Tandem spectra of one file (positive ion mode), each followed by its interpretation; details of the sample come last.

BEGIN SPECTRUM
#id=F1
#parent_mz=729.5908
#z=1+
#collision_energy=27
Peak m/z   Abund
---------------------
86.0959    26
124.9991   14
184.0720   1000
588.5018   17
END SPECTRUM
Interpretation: [M+H]+ of SM 36:2;O2, C41H81N2O6P. RT 665 s.
Assigned peaks: m/z 184.0720 C5H15NO4P+

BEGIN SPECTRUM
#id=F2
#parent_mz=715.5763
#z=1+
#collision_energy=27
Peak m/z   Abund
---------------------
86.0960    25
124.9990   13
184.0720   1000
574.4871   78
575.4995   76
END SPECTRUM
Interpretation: Level 3: SM 35:2;O2 | C40H79N2O6P | [M+H]+. RT 657 s.
Assigned peaks: m/z 184.0720 C5H15NO4P+

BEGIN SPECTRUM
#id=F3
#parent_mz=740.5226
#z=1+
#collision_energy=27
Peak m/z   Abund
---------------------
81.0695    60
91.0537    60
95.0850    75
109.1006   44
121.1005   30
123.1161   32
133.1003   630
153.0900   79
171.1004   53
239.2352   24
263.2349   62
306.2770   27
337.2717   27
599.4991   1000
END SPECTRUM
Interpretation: Fragments are those of a phosphatidylethanolamine. Mass fits PE 36:4, C41H74NO8P, as [M+H]+. RT 668 s.
Assigned peaks: m/z 599.4991 C39H67O4+; m/z 263.2349 C18H31O+; m/z 171.1004 C9H15O3+; m/z 153.0900 C9H13O2+; m/z 133.1003 C10H13+; m/z 109.1006 C8H13+; m/z 95.0850 C7H11+; m/z 91.0537 C7H7+; m/z 81.0695 C6H9+

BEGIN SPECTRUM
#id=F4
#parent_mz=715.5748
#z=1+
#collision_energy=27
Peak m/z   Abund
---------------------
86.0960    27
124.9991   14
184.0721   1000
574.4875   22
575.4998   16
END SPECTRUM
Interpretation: Fragments are those of a sphingomyelin. Mass fits SM 35:2;O2, C40H79N2O6P, as [M+H]+. RT 670 s.
Assigned peaks: m/z 184.0721 C5H15NO4P+

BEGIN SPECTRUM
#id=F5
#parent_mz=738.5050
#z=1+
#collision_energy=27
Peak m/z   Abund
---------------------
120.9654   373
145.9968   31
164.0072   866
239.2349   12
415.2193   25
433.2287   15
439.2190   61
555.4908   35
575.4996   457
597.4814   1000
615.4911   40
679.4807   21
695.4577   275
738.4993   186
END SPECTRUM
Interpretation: Ion C39H74NNaO8P+, likely [M+Na]+ of C39H74NO8P; structure open. Likely class: Glycerophospholipids. RT 662 s.
Assigned peaks: m/z 738.4993 precursor; m/z 695.4577 C37H69NaO8P+ (C2H5N lost); m/z 597.4814 C37H66NaO4+; m/z 439.2190 C21H37NaO6P+; m/z 164.0072 C2H8NNaO4P+

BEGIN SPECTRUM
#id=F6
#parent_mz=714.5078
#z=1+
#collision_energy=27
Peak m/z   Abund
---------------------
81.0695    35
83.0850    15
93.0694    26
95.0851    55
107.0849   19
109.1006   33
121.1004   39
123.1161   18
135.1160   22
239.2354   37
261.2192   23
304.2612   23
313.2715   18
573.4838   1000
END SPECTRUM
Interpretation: Level 3: PE 34:3 | C39H72NO8P | [M+H]+. Sum composition; the individual chains are not resolved. RT 656 s.
Assigned peaks: m/z 573.4838 C37H65O4+; m/z 95.0851 C7H11+

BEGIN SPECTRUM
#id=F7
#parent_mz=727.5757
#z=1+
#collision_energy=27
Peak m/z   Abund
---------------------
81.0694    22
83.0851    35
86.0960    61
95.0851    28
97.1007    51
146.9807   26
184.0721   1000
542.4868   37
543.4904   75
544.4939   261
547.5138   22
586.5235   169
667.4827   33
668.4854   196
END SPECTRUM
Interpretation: Ion formula C41H80N2O6P+; adduct and structure open. This ion alone may not settle the call. RT 661 s.
Assigned peaks: m/z 184.0721 C5H15NO4P+; m/z 97.1007 C7H13+; m/z 86.0960 C5H12N+

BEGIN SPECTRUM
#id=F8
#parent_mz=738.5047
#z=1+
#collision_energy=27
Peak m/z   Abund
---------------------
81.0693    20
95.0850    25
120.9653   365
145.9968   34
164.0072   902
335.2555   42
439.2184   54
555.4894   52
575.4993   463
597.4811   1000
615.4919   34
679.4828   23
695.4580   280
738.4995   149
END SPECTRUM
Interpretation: Ion C39H74NNaO8P+, likely [M+Na]+ of C39H74NO8P; structure open. RT 669 s.
Assigned peaks: m/z 738.4995 precursor; m/z 695.4580 C37H69NaO8P+ (C2H5N lost); m/z 597.4811 C37H66NaO4+; m/z 439.2184 C21H37NaO6P+; m/z 164.0072 C2H8NNaO4P+

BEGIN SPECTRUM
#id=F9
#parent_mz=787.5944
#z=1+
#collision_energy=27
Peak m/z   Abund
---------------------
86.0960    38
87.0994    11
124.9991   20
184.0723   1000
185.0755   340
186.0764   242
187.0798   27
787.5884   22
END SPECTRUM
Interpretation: Ion formula C43H84N2O8P+; adduct and structure open. This ion alone may not settle the call. RT 666 s.
Assigned peaks: m/z 787.5884 precursor; m/z 184.0723 C5H15NO4P+

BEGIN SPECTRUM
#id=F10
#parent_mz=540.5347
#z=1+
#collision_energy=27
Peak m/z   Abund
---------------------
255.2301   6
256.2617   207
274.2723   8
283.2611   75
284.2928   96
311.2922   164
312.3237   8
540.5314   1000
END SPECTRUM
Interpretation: Ion formula C34H70NO3+; adduct and structure open. RT 668 s.
Assigned peaks: m/z 540.5314 precursor; m/z 311.2922 C20H39O2+; m/z 284.2928 C18H38NO+; m/z 283.2611 C18H35O2+; m/z 256.2617 C16H34NO+

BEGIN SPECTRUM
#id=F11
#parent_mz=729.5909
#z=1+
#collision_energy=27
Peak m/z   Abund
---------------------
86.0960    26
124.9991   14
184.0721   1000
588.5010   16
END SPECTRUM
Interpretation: [M+H]+ of SM 36:2;O2, C41H81N2O6P. RT 672 s.
Assigned peaks: m/z 184.0721 C5H15NO4P+

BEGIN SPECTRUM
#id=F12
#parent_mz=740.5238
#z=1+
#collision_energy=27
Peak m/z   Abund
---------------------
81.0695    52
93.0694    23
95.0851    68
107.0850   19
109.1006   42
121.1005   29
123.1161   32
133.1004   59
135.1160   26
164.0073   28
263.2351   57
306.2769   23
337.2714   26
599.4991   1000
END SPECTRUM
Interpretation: Fragments are those of a phosphatidylethanolamine. Mass fits PE 36:4, C41H74NO8P, as [M+H]+. RT 662 s.
Assigned peaks: m/z 599.4991 C39H67O4+; m/z 263.2351 C18H31O+; m/z 133.1004 C10H13+; m/z 109.1006 C8H13+; m/z 95.0851 C7H11+; m/z 81.0695 C6H9+

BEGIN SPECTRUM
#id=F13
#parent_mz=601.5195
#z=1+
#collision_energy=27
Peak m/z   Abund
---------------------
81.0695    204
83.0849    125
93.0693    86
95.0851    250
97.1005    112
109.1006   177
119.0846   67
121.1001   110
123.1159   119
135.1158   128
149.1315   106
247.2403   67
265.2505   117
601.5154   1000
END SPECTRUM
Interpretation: Ion C39H69O4+, likely [M+H-H2O]+ of C39H70O5; structure open. RT 669 s.
Assigned peaks: m/z 601.5154 precursor; m/z 265.2505 C18H33O+; m/z 247.2403 C18H31+; m/z 149.1315 C11H17+; m/z 135.1158 C10H15+; m/z 123.1159 C9H15+; m/z 121.1001 C9H13+; m/z 119.0846 C9H11+; m/z 109.1006 C8H13+; m/z 97.1005 C7H13+; m/z 95.0851 C7H11+; m/z 93.0693 C7H9+; m/z 83.0849 C6H11+; m/z 81.0695 C6H9+

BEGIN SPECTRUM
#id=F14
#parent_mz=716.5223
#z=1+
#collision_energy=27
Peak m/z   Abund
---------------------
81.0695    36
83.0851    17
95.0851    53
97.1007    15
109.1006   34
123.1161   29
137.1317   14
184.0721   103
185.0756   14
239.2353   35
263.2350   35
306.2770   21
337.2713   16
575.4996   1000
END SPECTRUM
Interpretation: Ion formula C39H75NO8P+; adduct and structure open. RT 668 s.
Assigned peaks: m/z 575.4996 C37H67O4+; m/z 184.0721 C5H15NO4P+; m/z 95.0851 C7H11+

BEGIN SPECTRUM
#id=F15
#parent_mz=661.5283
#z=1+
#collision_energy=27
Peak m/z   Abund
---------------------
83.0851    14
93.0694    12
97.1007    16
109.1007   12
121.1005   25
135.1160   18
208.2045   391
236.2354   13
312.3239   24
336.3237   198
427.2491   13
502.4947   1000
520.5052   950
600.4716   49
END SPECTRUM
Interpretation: Tentative: PE-Cer 14:1;O2/20:0 (C36H73N2O6P, [M+H]+). Double-bond positions are not determined. RT 662 s.
Assigned peaks: m/z 600.4716 C34H67NO5P+ (C2H7NO lost); m/z 520.5052 C34H66NO2+; m/z 502.4947 C34H64NO+; m/z 135.1160 C10H15+; m/z 121.1005 C9H13+; m/z 109.1007 C8H13+; m/z 97.1007 C7H13+; m/z 93.0694 C7H9+

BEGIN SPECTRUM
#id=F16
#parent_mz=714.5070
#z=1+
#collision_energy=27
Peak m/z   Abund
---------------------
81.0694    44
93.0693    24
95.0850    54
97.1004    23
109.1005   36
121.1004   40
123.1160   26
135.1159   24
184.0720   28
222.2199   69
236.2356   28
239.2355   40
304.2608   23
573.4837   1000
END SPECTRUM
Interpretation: PE 34:3, C39H72NO8P, [M+H]+; phosphatidylethanolamine by its class-specific fragments. RT 667 s.
Assigned peaks: m/z 573.4837 C37H65O4+; m/z 239.2355 C16H31O+; m/z 222.2199 C15H28N+; m/z 95.0850 C7H11+; m/z 81.0694 C6H9+

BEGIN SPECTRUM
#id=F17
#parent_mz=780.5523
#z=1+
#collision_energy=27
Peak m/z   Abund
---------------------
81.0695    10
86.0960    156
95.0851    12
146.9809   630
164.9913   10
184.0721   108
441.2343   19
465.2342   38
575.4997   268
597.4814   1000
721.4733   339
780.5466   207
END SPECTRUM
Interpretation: Ion C42H80NNaO8P+, likely [M+Na]+ of C42H80NO8P; structure open. Likely class: Glycerophospholipids. RT 671 s.
Assigned peaks: m/z 780.5466 precursor; m/z 721.4733 C39H71NaO8P+ (C3H9N lost); m/z 146.9809 C2H5NaO4P+; m/z 86.0960 C5H12N+

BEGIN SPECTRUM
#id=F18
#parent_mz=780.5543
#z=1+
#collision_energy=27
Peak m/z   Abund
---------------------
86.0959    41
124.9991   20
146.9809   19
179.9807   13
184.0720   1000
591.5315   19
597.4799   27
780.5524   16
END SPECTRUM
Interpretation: [M+H]+ of PC 36:5, C44H78NO8P (rule-based lipid annotation). RT 658 s.
Assigned peaks: m/z 780.5524 precursor; m/z 184.0720 C5H15NO4P+; m/z 86.0959 C5H12N+

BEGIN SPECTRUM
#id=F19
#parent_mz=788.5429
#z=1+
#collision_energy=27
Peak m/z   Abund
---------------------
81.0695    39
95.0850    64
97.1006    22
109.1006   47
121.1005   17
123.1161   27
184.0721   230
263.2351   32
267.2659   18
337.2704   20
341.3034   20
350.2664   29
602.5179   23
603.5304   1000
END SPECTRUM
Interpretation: Fragments are those of a phosphatidylserine. Mass fits PS 36:2, C42H78NO10P, as [M+H]+. RT 660 s.
Assigned peaks: m/z 603.5304 C39H71O4+; m/z 109.1006 C8H13+; m/z 95.0850 C7H11+

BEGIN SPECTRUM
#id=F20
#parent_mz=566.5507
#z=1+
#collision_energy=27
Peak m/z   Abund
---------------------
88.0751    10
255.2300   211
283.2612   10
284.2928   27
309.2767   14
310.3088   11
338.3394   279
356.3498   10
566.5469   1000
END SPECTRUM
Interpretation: Tentative composition C36H72NO3+. RT 664 s.
Assigned peaks: m/z 566.5469 precursor; m/z 338.3394 C22H44NO+; m/z 309.2767 C20H37O2+; m/z 284.2928 C18H38NO+; m/z 255.2300 C16H31O2+

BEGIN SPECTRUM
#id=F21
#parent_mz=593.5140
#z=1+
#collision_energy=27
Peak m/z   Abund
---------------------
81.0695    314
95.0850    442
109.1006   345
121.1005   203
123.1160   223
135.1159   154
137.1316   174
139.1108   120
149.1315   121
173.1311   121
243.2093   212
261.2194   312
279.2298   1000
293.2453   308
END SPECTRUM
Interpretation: Ion formula C37H69O5+; adduct and structure open. RT 666 s.
Assigned peaks: m/z 293.2453 C19H33O2+; m/z 279.2298 C18H31O2+; m/z 261.2194 C18H29O+; m/z 243.2093 C18H27+; m/z 173.1311 C13H17+; m/z 149.1315 C11H17+; m/z 139.1108 C9H15O+; m/z 137.1316 C10H17+; m/z 135.1159 C10H15+; m/z 123.1160 C9H15+; m/z 121.1005 C9H13+; m/z 109.1006 C8H13+; m/z 95.0850 C7H11+; m/z 81.0695 C6H9+

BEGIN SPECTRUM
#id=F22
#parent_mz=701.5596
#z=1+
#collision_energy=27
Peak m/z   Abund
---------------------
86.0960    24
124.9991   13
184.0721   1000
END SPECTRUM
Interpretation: Ion C39H78N2O6P+, likely [M+H]+ of C39H77N2O6P; structure open. RT 658 s.
Assigned peaks: m/z 184.0721 C5H15NO4P+

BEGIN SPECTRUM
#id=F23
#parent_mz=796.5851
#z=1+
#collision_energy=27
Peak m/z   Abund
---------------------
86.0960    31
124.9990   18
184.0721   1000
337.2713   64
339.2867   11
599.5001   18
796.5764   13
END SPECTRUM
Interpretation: Ion formula C45H83NO8P+; adduct and structure open. RT 660 s.
Assigned peaks: m/z 796.5764 precursor; m/z 337.2713 C21H37O3+; m/z 184.0721 C5H15NO4P+

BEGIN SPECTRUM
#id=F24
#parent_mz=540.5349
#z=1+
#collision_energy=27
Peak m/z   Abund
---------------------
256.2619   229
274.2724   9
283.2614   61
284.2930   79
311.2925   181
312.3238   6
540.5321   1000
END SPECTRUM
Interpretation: Ion formula C34H70NO3+; adduct and structure open. RT 661 s.
Assigned peaks: m/z 540.5321 precursor; m/z 311.2925 C20H39O2+; m/z 284.2930 C18H38NO+; m/z 283.2614 C18H35O2+; m/z 256.2619 C16H34NO+

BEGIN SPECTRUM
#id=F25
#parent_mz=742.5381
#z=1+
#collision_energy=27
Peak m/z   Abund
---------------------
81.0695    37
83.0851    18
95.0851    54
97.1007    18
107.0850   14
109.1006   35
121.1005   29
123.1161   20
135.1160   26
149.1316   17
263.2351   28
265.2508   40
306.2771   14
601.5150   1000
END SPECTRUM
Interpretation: Level 3: PE 36:3 | C41H76NO8P | [M+H]+. RT 669 s.
Assigned peaks: m/z 601.5150 C39H69O4+; m/z 265.2508 C18H33O+; m/z 95.0851 C7H11+

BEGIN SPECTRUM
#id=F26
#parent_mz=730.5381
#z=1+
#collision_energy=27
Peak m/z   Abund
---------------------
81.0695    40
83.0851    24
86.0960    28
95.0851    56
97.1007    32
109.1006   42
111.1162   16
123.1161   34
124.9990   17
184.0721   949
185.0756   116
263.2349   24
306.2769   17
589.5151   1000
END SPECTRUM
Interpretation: Ion formula C40H77NO8P+; adduct and structure open. RT 671 s.
Assigned peaks: m/z 589.5151 C38H69O4+; m/z 184.0721 C5H15NO4P+; m/z 109.1006 C8H13+; m/z 95.0851 C7H11+

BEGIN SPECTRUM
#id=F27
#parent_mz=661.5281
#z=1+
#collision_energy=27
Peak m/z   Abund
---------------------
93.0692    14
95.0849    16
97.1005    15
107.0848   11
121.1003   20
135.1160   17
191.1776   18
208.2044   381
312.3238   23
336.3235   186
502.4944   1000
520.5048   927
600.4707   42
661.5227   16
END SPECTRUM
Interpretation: [M+H]+ of C36H73N2O6P. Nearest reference: PE-Cer 14:1;O2/20:0; the fit is partial. RT 669 s.
Assigned peaks: m/z 661.5227 precursor; m/z 600.4707 C34H67NO5P+ (C2H7NO lost); m/z 520.5048 C34H66NO2+; m/z 502.4944 C34H64NO+; m/z 135.1160 C10H15+; m/z 121.1003 C9H13+; m/z 107.0848 C8H11+; m/z 97.1005 C7H13+; m/z 95.0849 C7H11+; m/z 93.0692 C7H9+

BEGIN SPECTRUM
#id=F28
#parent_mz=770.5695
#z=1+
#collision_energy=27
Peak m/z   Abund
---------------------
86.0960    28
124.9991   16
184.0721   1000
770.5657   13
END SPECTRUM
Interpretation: Ion formula C43H81NO8P+; adduct and structure open. RT 663 s.
Assigned peaks: m/z 770.5657 precursor; m/z 184.0721 C5H15NO4P+

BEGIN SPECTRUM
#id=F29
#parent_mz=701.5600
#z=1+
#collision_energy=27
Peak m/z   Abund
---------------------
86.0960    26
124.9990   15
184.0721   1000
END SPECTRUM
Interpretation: Ion C39H78N2O6P+, likely [M+H]+ of C39H77N2O6P; structure open. Likely class: Sphingolipids. RT 665 s.
Assigned peaks: m/z 184.0721 C5H15NO4P+

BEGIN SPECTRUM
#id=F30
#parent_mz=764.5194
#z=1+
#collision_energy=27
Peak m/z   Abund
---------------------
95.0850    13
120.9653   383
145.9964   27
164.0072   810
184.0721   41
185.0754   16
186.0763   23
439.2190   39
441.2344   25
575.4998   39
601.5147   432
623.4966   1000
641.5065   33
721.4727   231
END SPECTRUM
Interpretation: Ion C41H76NNaO8P+, likely [M+Na]+ of C41H76NO8P; structure open. RT 668 s.
Assigned peaks: m/z 721.4727 C39H71NaO8P+ (C2H5N lost); m/z 623.4966 C39H68NaO4+; m/z 164.0072 C2H8NNaO4P+

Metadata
Species: Helicoverpa armigera
Mass spectrometer: Thermo Fusion Tribrid Orbitrap
Run details: method: positive mode; time: late response (48 h); medium: artificial diet; material: whole larvae; treatment: artificial diet with rCanPI-7 protease inhibitor; chromatography: Reversed phase; ACQUITY UPLC HSS T3 (100 x 2.1mm,1.8um)
Study: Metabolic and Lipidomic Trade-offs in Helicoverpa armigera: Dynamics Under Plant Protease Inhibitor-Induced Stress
